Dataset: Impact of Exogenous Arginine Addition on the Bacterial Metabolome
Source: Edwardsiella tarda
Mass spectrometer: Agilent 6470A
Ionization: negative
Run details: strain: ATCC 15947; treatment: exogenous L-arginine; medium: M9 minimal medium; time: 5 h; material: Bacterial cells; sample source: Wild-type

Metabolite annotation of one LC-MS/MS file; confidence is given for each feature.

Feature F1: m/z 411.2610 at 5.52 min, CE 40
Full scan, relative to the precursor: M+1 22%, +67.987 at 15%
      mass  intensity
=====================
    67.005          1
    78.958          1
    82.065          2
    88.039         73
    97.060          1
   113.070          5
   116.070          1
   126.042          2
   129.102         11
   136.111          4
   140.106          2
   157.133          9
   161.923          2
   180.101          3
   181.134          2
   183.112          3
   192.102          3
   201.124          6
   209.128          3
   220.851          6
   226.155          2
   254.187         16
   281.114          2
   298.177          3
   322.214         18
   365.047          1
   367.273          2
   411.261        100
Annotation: The ion is C20H35N4O5-. Likely class: Polypeptides.
Peak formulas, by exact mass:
  m/z 411.261 precursor
  m/z 322.214 C17H28N3O3-
  m/z 254.187 C13H24N3O2-
  m/z 201.124 C9H17N2O3-
  m/z 183.112 C9H15N2O2-
  m/z 180.101 C10H14NO2-
  m/z 157.133 C8H17N2O-
  m/z 136.111 C9H14N-
  m/z 129.102 C6H13N2O-
  m/z 113.070 C5H9N2O-
  m/z 88.039 C3H6NO2-

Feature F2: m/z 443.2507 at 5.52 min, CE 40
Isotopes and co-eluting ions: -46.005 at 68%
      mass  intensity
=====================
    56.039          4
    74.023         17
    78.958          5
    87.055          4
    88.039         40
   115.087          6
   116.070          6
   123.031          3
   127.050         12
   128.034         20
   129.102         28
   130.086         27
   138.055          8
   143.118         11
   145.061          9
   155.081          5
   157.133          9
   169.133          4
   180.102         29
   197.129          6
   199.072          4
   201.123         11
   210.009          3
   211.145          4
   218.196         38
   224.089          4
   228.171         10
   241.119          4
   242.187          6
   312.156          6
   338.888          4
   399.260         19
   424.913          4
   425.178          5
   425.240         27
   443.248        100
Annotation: The ion is C20H35N4O7-. Likely class: Polypeptides. This ion alone may not settle the call.
Peak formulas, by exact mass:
  m/z 443.248 precursor
  m/z 425.240 C20H33N4O6-
  m/z 399.260 C19H35N4O5-
  m/z 241.119 C11H17N2O4-
  m/z 228.171 C11H22N3O2-
  m/z 211.145 C11H19N2O2-
  m/z 201.123 C9H17N2O3-
  m/z 199.072 C8H11N2O4-
  m/z 197.129 C10H17N2O2-
  m/z 180.102 C10H14NO2-
  m/z 169.133 C9H17N2O-
  m/z 157.133 C8H17N2O-
  m/z 155.081 C7H11N2O2-
  m/z 145.061 C5H9N2O3-
  m/z 143.118 C7H15N2O-
  m/z 138.055 C7H8NO2-
  m/z 130.086 C6H12NO2-
  m/z 129.102 C6H13N2O-
  m/z 128.034 C5H6NO3-
  m/z 127.050 C5H7N2O2-
  m/z 123.031 C4H3N4O-
  m/z 116.070 C5H10NO2-
  m/z 115.087 C5H11N2O-
  m/z 88.039 C3H6NO2-
  m/z 87.055 C3H7N2O-
  m/z 74.023 C2H4NO2-

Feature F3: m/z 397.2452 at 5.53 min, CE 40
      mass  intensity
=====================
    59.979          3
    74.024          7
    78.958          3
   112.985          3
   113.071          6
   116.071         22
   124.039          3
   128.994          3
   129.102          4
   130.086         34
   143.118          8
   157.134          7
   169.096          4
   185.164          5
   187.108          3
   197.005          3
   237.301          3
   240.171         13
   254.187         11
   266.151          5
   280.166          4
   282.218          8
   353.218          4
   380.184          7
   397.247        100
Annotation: Ion C19H33N4O5-, likely [M-H]- of C19H34N4O5; structure open. Likely class: Polypeptides.
Peak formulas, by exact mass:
  m/z 397.247 precursor
  m/z 353.218 C17H29N4O4-
  m/z 282.218 C15H28N3O2-
  m/z 280.166 C14H22N3O3-
  m/z 240.171 C12H22N3O2-
  m/z 187.108 C8H15N2O3-
  m/z 185.164 C10H21N2O-
  m/z 169.096 C8H13N2O2-
  m/z 157.134 C8H17N2O-
  m/z 143.118 C7H15N2O-
  m/z 130.086 C6H12NO2-
  m/z 129.102 C6H13N2O-
  m/z 128.994 C3HN2O4-
  m/z 124.039 C6H6NO2-
  m/z 116.071 C5H10NO2-
  m/z 113.071 C5H9N2O-
  m/z 74.024 C2H4NO2-

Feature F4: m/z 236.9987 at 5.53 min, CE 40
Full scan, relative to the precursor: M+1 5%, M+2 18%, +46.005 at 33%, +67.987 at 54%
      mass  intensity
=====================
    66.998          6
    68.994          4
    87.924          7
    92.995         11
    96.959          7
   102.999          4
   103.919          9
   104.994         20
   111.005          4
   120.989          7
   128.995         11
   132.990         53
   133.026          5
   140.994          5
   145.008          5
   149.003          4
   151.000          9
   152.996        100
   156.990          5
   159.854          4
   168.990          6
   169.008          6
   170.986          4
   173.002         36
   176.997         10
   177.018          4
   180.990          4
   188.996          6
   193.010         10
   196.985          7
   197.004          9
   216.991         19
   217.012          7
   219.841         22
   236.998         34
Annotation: The ion is C6H3F6O3-.
Peak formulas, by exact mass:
  m/z 236.998 precursor
  m/z 216.991 C6H2F5O3-
  m/z 188.996 C5H2F5O2-
  m/z 176.997 C4H2F5O2-
  m/z 173.002 C5H2F5O-
  m/z 170.986 C5F5O-
  m/z 156.990 C4HF4O2-
  m/z 149.003 C3H2F5O-
  m/z 145.008 C4H2F5-
  m/z 140.994 C4HF4O-
  m/z 120.989 C4F3O-
  m/z 104.994 C4F3-
  m/z 102.999 C4HF2O-
  m/z 92.995 C3F3-
  m/z 66.998 C4F-

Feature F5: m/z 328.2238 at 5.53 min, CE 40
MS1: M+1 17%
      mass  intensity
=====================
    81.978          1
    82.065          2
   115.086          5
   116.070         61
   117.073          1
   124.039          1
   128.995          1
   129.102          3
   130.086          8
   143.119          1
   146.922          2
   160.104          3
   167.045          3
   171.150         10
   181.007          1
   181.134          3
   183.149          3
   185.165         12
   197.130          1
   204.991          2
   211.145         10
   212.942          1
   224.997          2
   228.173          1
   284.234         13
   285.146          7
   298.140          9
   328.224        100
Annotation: Ion C16H30N3O4-, likely [M-H]- of C16H31N3O4; structure open. Likely class: Polypeptides.
Peak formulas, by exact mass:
  m/z 328.224 precursor
  m/z 284.234 C15H30N3O2-
  m/z 211.145 C11H19N2O2-
  m/z 185.165 C10H21N2O-
  m/z 183.149 C10H19N2O-
  m/z 181.134 C10H17N2O-
  m/z 171.150 C9H19N2O-
  m/z 167.045 C7H7N2O3-
  m/z 130.086 C6H12NO2-
  m/z 129.102 C6H13N2O-
  m/z 116.070 C5H10NO2-
  m/z 115.086 C5H11N2O-

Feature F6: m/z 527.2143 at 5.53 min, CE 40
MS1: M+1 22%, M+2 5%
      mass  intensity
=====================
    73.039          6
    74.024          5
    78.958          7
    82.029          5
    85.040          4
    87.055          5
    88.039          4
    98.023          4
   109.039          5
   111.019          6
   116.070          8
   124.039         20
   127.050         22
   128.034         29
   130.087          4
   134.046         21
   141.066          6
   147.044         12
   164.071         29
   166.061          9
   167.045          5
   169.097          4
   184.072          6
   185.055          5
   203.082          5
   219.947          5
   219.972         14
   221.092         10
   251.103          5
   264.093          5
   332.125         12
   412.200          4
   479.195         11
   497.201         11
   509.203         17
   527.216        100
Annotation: Ion C26H31N4O8-, likely [M-H]- of C26H32N4O8; structure open.
Peak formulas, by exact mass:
  m/z 527.216 precursor
  m/z 509.203 C26H29N4O7-
  m/z 497.201 C25H29N4O7-
  m/z 479.195 C25H27N4O6-
  m/z 251.103 C12H15N2O4-
  m/z 221.092 C11H13N2O3-
  m/z 203.082 C11H11N2O2-
  m/z 185.055 C7H9N2O4-
  m/z 184.072 C7H10N3O3-
  m/z 169.097 C8H13N2O2-
  m/z 167.045 C7H7N2O3-
  m/z 166.061 C7H8N3O2-
  m/z 164.071 C9H10NO2-
  m/z 147.044 C9H7O2-
  m/z 141.066 C6H9N2O2-
  m/z 134.046 C4H8NO4-
  m/z 130.087 C6H12NO2-
  m/z 128.034 C5H6NO3-
  m/z 127.050 C5H7N2O2-
  m/z 124.039 C6H6NO2-
  m/z 116.070 C5H10NO2-
  m/z 111.019 C4H3N2O2-
  m/z 109.039 C5H5N2O-
  m/z 98.023 C4H4NO2-
  m/z 88.039 C3H6NO2-
  m/z 87.055 C3H7N2O-
  m/z 85.040 C3H5N2O-
  m/z 82.029 C4H4NO-
  m/z 74.024 C2H4NO2-
  m/z 73.039 C2H5N2O-
Structure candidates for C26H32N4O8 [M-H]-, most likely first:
  18% NC(Cc1ccccc1)C(=O)NC(CCC(=O)O)C(=O)NC(CO)C(=O)NC(Cc1ccccc1)C(=O)O (in silico)
  82% other

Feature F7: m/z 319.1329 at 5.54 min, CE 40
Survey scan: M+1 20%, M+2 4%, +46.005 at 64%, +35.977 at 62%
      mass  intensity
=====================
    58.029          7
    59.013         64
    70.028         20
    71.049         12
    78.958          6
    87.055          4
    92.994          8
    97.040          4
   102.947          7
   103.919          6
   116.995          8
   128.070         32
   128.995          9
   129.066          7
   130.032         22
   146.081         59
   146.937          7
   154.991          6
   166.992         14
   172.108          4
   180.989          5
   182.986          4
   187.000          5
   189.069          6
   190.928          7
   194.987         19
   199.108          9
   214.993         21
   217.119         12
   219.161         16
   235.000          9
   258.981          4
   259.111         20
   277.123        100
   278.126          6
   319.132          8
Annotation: The ion is C13H23N2O5S-. Likely class: Carboxylic acids and derivatives.
Peak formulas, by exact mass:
  m/z 319.132 precursor
  m/z 277.123 C11H21N2O4S-
  m/z 259.111 C11H19N2O3S-
  m/z 217.119 C9H17N2O4-
  m/z 199.108 C9H15N2O3-
  m/z 189.069 C7H13N2O2S-
  m/z 154.991 C5H3N2O2S-
  m/z 146.081 C6H12NO3-
  m/z 130.032 C5H8NOS-
  m/z 129.066 C5H9N2O2-
  m/z 128.995 C3HN2O4-
  m/z 128.070 C6H10NO2-
  m/z 116.995 C2HN2O4-
  m/z 71.049 C4H7O-
  m/z 70.028 C3H4NO-
  m/z 59.013 C2H3O2-
  m/z 58.029 C2H4NO-

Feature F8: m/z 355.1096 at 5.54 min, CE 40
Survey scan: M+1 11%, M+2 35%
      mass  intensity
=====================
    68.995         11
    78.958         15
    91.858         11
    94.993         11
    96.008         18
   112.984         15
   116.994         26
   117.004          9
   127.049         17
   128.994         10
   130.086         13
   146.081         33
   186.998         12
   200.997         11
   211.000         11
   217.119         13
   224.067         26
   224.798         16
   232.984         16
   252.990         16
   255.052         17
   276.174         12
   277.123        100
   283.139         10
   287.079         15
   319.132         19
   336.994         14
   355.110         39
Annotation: Ion C13H24ClN2O5S-, likely [M+Cl]- of C13H24N2O5S; structure open. Likely class: Carboxylic acids and derivatives. This ion alone may not settle the call.
Peak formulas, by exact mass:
  m/z 355.110 precursor
  m/z 319.132 C13H23N2O5S-
  m/z 283.139 C11H24ClN2O4-
  m/z 277.123 C11H21N2O4S-
  m/z 255.052 C11H12ClN2O3-
  m/z 224.067 C8H15ClNO4-
  m/z 217.119 C9H17N2O4-
  m/z 211.000 C10H8ClOS-
  m/z 200.997 C5H10ClO4S-
  m/z 186.998 C8H8ClOS-
  m/z 146.081 C6H12NO3-
  m/z 130.086 C6H12NO2-
  m/z 127.049 C5H7N2O2-
  m/z 116.994 C2HN2O4-
  m/z 112.984 C2H6ClOS-
  m/z 96.008 C4H2NO2-
  m/z 78.958 CClO2-

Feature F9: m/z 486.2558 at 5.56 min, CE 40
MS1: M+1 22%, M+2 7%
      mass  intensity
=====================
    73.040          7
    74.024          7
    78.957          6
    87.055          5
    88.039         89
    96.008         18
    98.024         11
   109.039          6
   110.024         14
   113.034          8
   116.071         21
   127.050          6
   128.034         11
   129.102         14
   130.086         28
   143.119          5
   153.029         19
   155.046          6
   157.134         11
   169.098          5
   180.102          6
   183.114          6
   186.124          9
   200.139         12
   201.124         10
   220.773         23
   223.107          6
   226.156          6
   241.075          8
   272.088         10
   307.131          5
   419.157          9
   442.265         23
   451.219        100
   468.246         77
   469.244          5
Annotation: Ion C21H36N5O8-, likely [M-H]- of C21H37N5O8; structure open.
Peak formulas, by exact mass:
  m/z 468.246 C21H34N5O7-
  m/z 451.219 C21H31N4O7-
  m/z 442.265 C20H36N5O6-
  m/z 272.088 C10H14N3O6-
  m/z 241.075 C17H9N2-
  m/z 223.107 C11H15N2O3-
  m/z 201.124 C9H17N2O3-
  m/z 200.139 C9H18N3O2-
  m/z 186.124 C8H16N3O2-
  m/z 183.114 C9H15N2O2-
  m/z 180.102 C10H14NO2-
  m/z 169.098 C8H13N2O2-
  m/z 157.134 C8H17N2O-
  m/z 155.046 C6H7N2O3-
  m/z 153.029 C6H5N2O3-
  m/z 143.119 C7H15N2O-
  m/z 130.086 C6H12NO2-
  m/z 129.102 C6H13N2O-
  m/z 128.034 C5H6NO3-
  m/z 127.050 C5H7N2O2-
  m/z 116.071 C5H10NO2-
  m/z 113.034 C4H5N2O2-
  m/z 110.024 C5H4NO2-
  m/z 109.039 C5H5N2O-
  m/z 98.024 C4H4NO2-
  m/z 96.008 C4H2NO2-
  m/z 88.039 C3H6NO2-
  m/z 87.055 C3H7N2O-
  m/z 74.024 C2H4NO2-
  m/z 73.040 C2H5N2O-

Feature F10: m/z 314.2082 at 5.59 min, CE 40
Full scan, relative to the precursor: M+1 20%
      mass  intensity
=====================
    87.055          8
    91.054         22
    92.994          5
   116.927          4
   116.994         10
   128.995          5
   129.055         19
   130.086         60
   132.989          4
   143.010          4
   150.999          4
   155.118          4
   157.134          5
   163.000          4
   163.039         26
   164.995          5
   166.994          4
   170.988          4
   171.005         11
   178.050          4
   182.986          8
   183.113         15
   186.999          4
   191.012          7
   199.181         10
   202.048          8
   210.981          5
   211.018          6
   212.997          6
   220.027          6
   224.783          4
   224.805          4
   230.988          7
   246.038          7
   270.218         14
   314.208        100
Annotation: The ion is C15H28N3O4-.
Peak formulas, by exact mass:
  m/z 314.208 precursor
  m/z 270.218 C14H28N3O2-
  m/z 199.181 C11H23N2O-
  m/z 183.113 C9H15N2O2-
  m/z 163.039 C9H7O3-
  m/z 157.134 C8H17N2O-
  m/z 155.118 C8H15N2O-
  m/z 143.010 C4H3N2O4-
  m/z 130.086 C6H12NO2-
  m/z 129.055 C6H9O3-
  m/z 128.995 C3HN2O4-
  m/z 116.994 C2HN2O4-
  m/z 91.054 C7H7-
  m/z 87.055 C3H7N2O-

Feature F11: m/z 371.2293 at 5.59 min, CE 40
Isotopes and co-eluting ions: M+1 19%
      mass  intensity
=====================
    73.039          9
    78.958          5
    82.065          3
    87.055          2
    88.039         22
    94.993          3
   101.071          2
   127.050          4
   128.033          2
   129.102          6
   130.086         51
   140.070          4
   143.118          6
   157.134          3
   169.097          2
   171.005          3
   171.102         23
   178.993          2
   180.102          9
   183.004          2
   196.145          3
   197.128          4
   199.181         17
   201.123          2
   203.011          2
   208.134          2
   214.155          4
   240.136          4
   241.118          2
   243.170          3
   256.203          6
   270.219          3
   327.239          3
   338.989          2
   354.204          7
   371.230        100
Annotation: Ion C17H31N4O5-, likely [M-H]- of C17H32N4O5; structure open.
Peak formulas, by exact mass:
  m/z 371.230 precursor
  m/z 354.204 C17H28N3O5-
  m/z 327.239 C16H31N4O3-
  m/z 270.219 C14H28N3O2-
  m/z 256.203 C13H26N3O2-
  m/z 243.170 C12H23N2O3-
  m/z 214.155 C10H20N3O2-
  m/z 208.134 C12H18NO2-
  m/z 201.123 C9H17N2O3-
  m/z 199.181 C11H23N2O-
  m/z 197.128 C10H17N2O2-
  m/z 196.145 C10H18N3O-
  m/z 180.102 C10H14NO2-
  m/z 171.102 C9H15O3-
  m/z 171.005 C5H3N2O5-
  m/z 169.097 C8H13N2O2-
  m/z 157.134 C8H17N2O-
  m/z 143.118 C7H15N2O-
  m/z 140.070 C7H10NO2-
  m/z 130.086 C6H12NO2-
  m/z 129.102 C6H13N2O-
  m/z 127.050 C5H7N2O2-
  m/z 101.071 C4H9N2O-
  m/z 88.039 C3H6NO2-
  m/z 82.065 C5H8N-
  m/z 73.039 C2H5N2O-

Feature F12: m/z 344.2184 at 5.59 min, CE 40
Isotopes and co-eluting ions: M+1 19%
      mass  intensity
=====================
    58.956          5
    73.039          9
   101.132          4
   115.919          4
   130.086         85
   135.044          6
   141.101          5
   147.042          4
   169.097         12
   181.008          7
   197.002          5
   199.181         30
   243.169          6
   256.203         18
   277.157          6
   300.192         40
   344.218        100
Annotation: Ion C16H30N3O5-, likely [M-H]- of C16H31N3O5; structure open. Likely class: Polypeptides.
Peak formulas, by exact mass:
  m/z 344.218 precursor
  m/z 300.192 C14H26N3O4-
  m/z 256.203 C13H26N3O2-
  m/z 243.169 C12H23N2O3-
  m/z 199.181 C11H23N2O-
  m/z 169.097 C8H13N2O2-
  m/z 141.101 C7H13N2O-
  m/z 135.044 C8H7O2-
  m/z 130.086 C6H12NO2-
  m/z 101.132 C7H17-
  m/z 73.039 C2H5N2O-
Structure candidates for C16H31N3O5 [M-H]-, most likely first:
  5% Thr-Leu-Leu, CC(C)CC(NC(=O)C(CC(C)C)NC(=O)C(N)C(C)O)C(=O)O
  5% Thr-Leu-Ile, CCC(C)C(NC(=O)C(CC(C)C)NC(=O)C(N)C(C)O)C(=O)O
  4% Thr-Ile-Leu, CCC(C)C(NC(=O)C(N)C(C)O)C(=O)NC(CC(C)C)C(=O)O
  86% other

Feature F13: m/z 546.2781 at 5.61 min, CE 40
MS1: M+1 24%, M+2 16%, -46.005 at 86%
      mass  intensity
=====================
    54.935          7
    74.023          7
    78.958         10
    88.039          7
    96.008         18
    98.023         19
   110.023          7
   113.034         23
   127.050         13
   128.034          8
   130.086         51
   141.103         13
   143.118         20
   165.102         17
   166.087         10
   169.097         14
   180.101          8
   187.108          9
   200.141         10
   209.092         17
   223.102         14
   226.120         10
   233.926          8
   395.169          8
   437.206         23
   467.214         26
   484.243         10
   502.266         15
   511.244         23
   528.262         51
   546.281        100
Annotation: The ion is C23H40N5O10-. This ion alone may not settle the call.
Peak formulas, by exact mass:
  m/z 546.281 precursor
  m/z 528.262 C23H38N5O9-
  m/z 484.243 C21H34N5O8-
  m/z 467.214 C21H31N4O8-
  m/z 437.206 C20H29N4O7-
  m/z 395.169 C20H27O8-
  m/z 223.102 C6H15N4O5-
  m/z 209.092 C10H13N2O3-
  m/z 200.141 C14H18N-
  m/z 187.108 C8H15N2O3-
  m/z 180.101 C10H14NO2-
  m/z 169.097 C8H13N2O2-
  m/z 166.087 C9H12NO2-
  m/z 165.102 C9H13N2O-
  m/z 143.118 C7H15N2O-
  m/z 141.103 C7H13N2O-
  m/z 130.086 C6H12NO2-
  m/z 128.034 C5H6NO3-
  m/z 127.050 C5H7N2O2-
  m/z 113.034 C4H5N2O2-
  m/z 110.023 C5H4NO2-
  m/z 96.008 C4H2NO2-
  m/z 88.039 C3H6NO2-

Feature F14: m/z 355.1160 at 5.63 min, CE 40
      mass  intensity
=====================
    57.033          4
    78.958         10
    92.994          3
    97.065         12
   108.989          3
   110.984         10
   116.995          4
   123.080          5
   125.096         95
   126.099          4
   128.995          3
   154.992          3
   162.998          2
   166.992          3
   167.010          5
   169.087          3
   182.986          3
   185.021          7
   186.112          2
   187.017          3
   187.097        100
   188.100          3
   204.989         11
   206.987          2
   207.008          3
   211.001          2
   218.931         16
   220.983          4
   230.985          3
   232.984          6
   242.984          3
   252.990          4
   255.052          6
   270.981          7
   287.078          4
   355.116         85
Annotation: Ion C13H24O9P-, likely [M-H]- of C13H25O9P; structure open. Likely class: Glycerophospholipids.
Peak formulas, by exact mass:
  m/z 355.116 precursor
  m/z 187.097 C9H15O4-
  m/z 185.021 C4H10O6P-
  m/z 167.010 C4H8O5P-
  m/z 125.096 C8H13O-
  m/z 123.080 C8H11O-
  m/z 110.984 CH4O4P-
  m/z 97.065 C6H9O-
  m/z 78.958 O3P-
Structure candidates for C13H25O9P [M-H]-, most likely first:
  7% COP(=O)(O)OCC(O)COC(=O)CCCCCCCC(=O)O (in silico)
  3% COP(=O)(O)OCC(CO)OC(=O)CCCCCCCC(=O)O (in silico)
  90% other

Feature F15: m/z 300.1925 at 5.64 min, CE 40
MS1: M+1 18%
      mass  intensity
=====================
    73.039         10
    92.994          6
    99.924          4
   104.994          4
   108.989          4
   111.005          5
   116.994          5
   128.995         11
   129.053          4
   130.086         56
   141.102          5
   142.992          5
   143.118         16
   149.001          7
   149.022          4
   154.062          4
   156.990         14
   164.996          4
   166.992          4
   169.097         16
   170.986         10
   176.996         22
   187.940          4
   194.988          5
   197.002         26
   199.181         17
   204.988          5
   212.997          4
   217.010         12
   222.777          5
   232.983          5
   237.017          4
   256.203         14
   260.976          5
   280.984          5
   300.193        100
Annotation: The ion is C14H26N3O4-. Possibly formed in the source.
Peak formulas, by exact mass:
  m/z 300.193 precursor
  m/z 256.203 C13H26N3O2-
  m/z 199.181 C11H23N2O-
  m/z 169.097 C8H13N2O2-
  m/z 149.022 C8H5O3-
  m/z 143.118 C7H15N2O-
  m/z 141.102 C7H13N2O-
  m/z 130.086 C6H12NO2-
  m/z 128.995 C3HN2O4-
  m/z 116.994 C2HN2O4-
  m/z 73.039 C2H5N2O-

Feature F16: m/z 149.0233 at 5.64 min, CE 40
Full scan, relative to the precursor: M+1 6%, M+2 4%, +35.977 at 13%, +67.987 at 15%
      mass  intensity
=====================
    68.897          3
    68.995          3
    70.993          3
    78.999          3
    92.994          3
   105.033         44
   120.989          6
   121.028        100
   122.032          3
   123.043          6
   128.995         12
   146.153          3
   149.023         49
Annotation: The ion is C8H5O3-.
Peak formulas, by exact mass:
  m/z 149.023 precursor
  m/z 121.028 C7H5O2-
  m/z 105.033 C7H5O-

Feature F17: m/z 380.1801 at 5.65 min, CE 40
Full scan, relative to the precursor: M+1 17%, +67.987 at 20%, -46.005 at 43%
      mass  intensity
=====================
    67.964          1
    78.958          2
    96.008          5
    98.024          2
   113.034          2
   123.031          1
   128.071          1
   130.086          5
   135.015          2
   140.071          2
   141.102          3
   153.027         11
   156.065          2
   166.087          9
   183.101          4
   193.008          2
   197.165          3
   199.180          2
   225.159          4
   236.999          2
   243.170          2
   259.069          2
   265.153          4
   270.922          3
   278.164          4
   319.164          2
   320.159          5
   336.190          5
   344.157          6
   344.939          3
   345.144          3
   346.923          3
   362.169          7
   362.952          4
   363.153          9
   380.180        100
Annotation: The ion is C18H26N3O6-. This ion alone may not settle the call.
Peak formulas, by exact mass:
  m/z 380.180 precursor
  m/z 363.153 C18H23N2O6-
  m/z 362.169 C18H24N3O5-
  m/z 345.144 C18H21N2O5-
  m/z 344.157 C18H22N3O4-
  m/z 336.190 C17H26N3O4-
  m/z 320.159 C16H22N3O4-
  m/z 319.164 C17H23N2O4-
  m/z 265.153 C14H21N2O3-
  m/z 243.170 C12H23N2O3-
  m/z 225.159 C12H21N2O2-
  m/z 197.165 C11H21N2O-
  m/z 183.101 C10H15O3-
  m/z 166.087 C9H12NO2-
  m/z 156.065 C7H10NO3-
  m/z 141.102 C7H13N2O-
  m/z 140.071 C7H10NO2-
  m/z 130.086 C6H12NO2-
  m/z 128.071 C6H10NO2-
  m/z 113.034 C4H5N2O2-
  m/z 98.024 C4H4NO2-
  m/z 96.008 C4H2NO2-

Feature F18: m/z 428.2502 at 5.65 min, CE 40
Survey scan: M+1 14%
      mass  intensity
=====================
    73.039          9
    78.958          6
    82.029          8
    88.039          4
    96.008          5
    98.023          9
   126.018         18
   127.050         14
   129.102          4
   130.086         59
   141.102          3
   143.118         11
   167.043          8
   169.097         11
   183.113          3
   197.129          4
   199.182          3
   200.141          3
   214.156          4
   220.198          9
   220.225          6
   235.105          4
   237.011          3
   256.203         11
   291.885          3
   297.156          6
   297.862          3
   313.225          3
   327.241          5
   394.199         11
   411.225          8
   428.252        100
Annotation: Ion C19H34N5O6-, likely [M-H]- of C19H35N5O6; structure open.
Peak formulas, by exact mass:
  m/z 428.252 precursor
  m/z 411.225 C19H31N4O6-
  m/z 327.241 C16H31N4O3-
  m/z 197.129 C10H17N2O2-
  m/z 183.113 C9H15N2O2-
  m/z 169.097 C8H13N2O2-
  m/z 143.118 C7H15N2O-
  m/z 141.102 C7H13N2O-
  m/z 130.086 C6H12NO2-
  m/z 129.102 C6H13N2O-
  m/z 127.050 C5H7N2O2-
  m/z 126.018 C5H4NO3-
  m/z 98.023 C4H4NO2-
  m/z 96.008 C4H2NO2-
  m/z 88.039 C3H6NO2-
  m/z 82.029 C4H4NO-
  m/z 73.039 C2H5N2O-
